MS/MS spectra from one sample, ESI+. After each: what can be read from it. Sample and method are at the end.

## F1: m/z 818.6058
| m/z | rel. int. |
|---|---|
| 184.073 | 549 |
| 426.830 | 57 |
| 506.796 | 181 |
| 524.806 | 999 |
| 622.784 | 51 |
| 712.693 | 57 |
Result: Level 3: PC O-40:7 | C48H84NO7P | [M+H]+. Only the total of carbons and double bonds is known. Elutes at 639 s.

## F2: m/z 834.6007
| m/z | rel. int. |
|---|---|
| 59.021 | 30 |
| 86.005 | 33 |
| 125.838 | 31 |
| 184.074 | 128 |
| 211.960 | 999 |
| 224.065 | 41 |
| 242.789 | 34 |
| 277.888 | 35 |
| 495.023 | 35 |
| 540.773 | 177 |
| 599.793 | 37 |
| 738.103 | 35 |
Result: [M+H]+ of PC 40:6, C48H84NO8P. Elutes at 462 s.

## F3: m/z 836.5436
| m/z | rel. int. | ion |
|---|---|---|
| 72.081 | 278 | C4H10N+ |
| 79.092 | 61 |  |
| 184.073 | 999 |  |
| 185.077 | 251 |  |
| 186.078 | 55 |  |
| 199.851 | 66 |  |
| 351.272 | 69 |  |
| 396.987 | 62 |  |
| 438.111 | 74 |  |
| 465.520 | 74 |  |
| 507.415 | 80 |  |
| 575.504 | 97 | C37H67O4+ |
| 576.506 | 857 |  |
| 588.955 | 71 |  |
| 651.532 | 319 |  |
| 712.542 | 260 | C44H75NO4P+ |
| 738.504 | 919 |  |
| 810.456 | 70 |  |
Result: PS 40:6, C46H78NO10P, [M+H]+; phosphatidylserine by its class-specific fragments. Elutes at 711 s.

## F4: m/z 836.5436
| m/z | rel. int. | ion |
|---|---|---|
| 93.070 | 21 |  |
| 95.086 | 23 |  |
| 119.086 | 21 |  |
| 131.086 | 21 |  |
| 184.073 | 91 |  |
| 354.279 | 24 |  |
| 385.273 | 39 |  |
| 575.503 | 126 | C37H67O4+ |
| 576.507 | 722 |  |
| 695.503 | 999 | C40H72O7P+ |
Result: Composition C46H79NO10P+; not identified further. Likely class: Glycerophospholipids. Elutes at 661 s.

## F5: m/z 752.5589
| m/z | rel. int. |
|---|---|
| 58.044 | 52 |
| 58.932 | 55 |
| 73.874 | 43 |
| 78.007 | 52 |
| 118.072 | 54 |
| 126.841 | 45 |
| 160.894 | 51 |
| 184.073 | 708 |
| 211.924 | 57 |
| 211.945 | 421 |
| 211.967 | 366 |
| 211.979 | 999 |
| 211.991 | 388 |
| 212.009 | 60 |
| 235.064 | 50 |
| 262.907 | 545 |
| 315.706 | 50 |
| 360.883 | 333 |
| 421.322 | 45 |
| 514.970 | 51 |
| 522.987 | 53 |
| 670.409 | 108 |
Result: Formula only (level 4): ion C43H79NO7P+; adduct uncertain. Elutes at 217 s.

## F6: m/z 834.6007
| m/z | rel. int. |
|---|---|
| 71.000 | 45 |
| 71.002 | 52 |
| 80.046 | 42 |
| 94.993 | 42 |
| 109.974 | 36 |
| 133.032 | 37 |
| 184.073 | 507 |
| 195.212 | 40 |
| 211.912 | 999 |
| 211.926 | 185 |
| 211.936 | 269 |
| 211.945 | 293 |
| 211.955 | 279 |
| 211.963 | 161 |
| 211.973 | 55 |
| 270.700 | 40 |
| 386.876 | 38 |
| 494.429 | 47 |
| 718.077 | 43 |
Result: PC 40:6, C48H84NO8P, [M+H]+; phosphatidylcholine by its class-specific fragments. Elutes at 558 s.

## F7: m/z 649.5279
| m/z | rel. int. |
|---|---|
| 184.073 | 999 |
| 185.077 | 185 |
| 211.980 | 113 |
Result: C35H74N2O6P+; most likely C35H73N2O6P as [M+H]+. No structure assigned. Likely class: Sphingolipids. Elutes at 207 s.

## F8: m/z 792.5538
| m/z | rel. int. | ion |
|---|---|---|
| 71.073 | 52 |  |
| 72.081 | 267 | C4H10N+ |
| 87.866 | 23 |  |
| 102.055 | 92 | C4H8NO2+ |
| 109.101 | 35 |  |
| 125.097 | 28 |  |
| 170.058 | 999 | C4H13NO4P+ |
| 173.118 | 34 |  |
| 184.073 | 546 |  |
| 211.059 | 23 |  |
| 237.221 | 29 |  |
| 273.318 | 23 |  |
| 282.219 | 23 |  |
| 311.221 | 39 |  |
| 332.719 | 22 |  |
| 350.797 | 25 |  |
| 352.262 | 25 |  |
| 393.301 | 31 |  |
| 436.355 | 47 | C23H51NO4P+ |
| 463.341 | 41 |  |
| 465.323 | 42 |  |
| 465.358 | 799 | C28H49O5+ |
| 481.351 | 129 |  |
| 493.389 | 350 | C30H53O5+ |
| 509.384 | 53 |  |
| 521.306 | 27 |  |
| 533.228 | 26 |  |
| 547.470 | 203 |  |
| 548.475 | 907 |  |
| 581.931 | 25 |  |
| 623.487 | 134 |  |
| 633.400 | 29 |  |
| 634.406 | 55 |  |
| 672.509 | 30 |  |
| 712.436 | 48 |  |
| 727.653 | 26 |  |
Result: Composition C45H79NO8P+; not identified further. Likely class: Glycerophospholipids. Elutes at 632 s.

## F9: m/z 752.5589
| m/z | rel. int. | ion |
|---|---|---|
| 58.066 | 34 |  |
| 59.074 | 75 |  |
| 184.073 | 999 |  |
| 222.089 | 78 | C8H17NO4P+ |
| 262.907 | 173 |  |
| 341.124 | 63 |  |
| 354.131 | 29 |  |
| 360.884 | 138 |  |
| 458.766 | 26 |  |
| 509.311 | 34 |  |
| 522.318 | 39 |  |
| 556.743 | 39 |  |
| 622.408 | 65 |  |
Result: Best ion formula, uncertain: C43H79NO7P+. Elutes at 516 s.

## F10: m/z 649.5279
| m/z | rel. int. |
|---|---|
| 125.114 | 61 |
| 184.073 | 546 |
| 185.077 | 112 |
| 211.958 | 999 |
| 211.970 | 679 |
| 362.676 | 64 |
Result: SM 30:0;O2, C35H73N2O6P, [M+H]+; sphingomyelin by its class-specific fragments. Elutes at 350 s.

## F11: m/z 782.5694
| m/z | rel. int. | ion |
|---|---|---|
| 67.074 | 48 |  |
| 83.042 | 63 |  |
| 117.148 | 52 |  |
| 142.842 | 55 |  |
| 184.073 | 316 |  |
| 195.109 | 61 |  |
| 361.677 | 57 |  |
| 410.085 | 56 |  |
| 467.373 | 999 | C28H51O5+ |
| 499.397 | 66 |  |
| 524.697 | 57 |  |
| 532.256 | 67 |  |
| 536.396 | 98 |  |
| 557.725 | 83 |  |
| 611.191 | 56 |  |
| 630.920 | 64 |  |
| 712.662 | 139 |  |
Result: C44H81NO8P+; most likely C44H80NO8P as [M+H]+. No structure assigned. Likely class: Glycerophospholipids. Elutes at 534 s.

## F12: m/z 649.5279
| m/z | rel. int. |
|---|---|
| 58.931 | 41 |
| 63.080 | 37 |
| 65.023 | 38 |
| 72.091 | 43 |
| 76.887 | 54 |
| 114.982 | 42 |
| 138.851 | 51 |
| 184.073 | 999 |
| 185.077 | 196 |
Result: Lipid: SM 30:0;O2 (C35H73N2O6P, [M+H]+). Elutes at 258 s.

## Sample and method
Organism or sample type: Saccharomyces cerevisiae
Instrument: Q Exactive
Study design: Targeted lipidomics validation of LipidCreator transition lists in a yeast lipid matrix. Target lipids were spiked into Saccharomyces cerevisiae extract alongside decoy lipids to assess true and false identifications. No experimental group comparison is designed.
Run details: method: LC-MS PRM, Q Exactive HF, C18 reverse phase; material: yeast lipid extract spiked with target lipid standards
Title: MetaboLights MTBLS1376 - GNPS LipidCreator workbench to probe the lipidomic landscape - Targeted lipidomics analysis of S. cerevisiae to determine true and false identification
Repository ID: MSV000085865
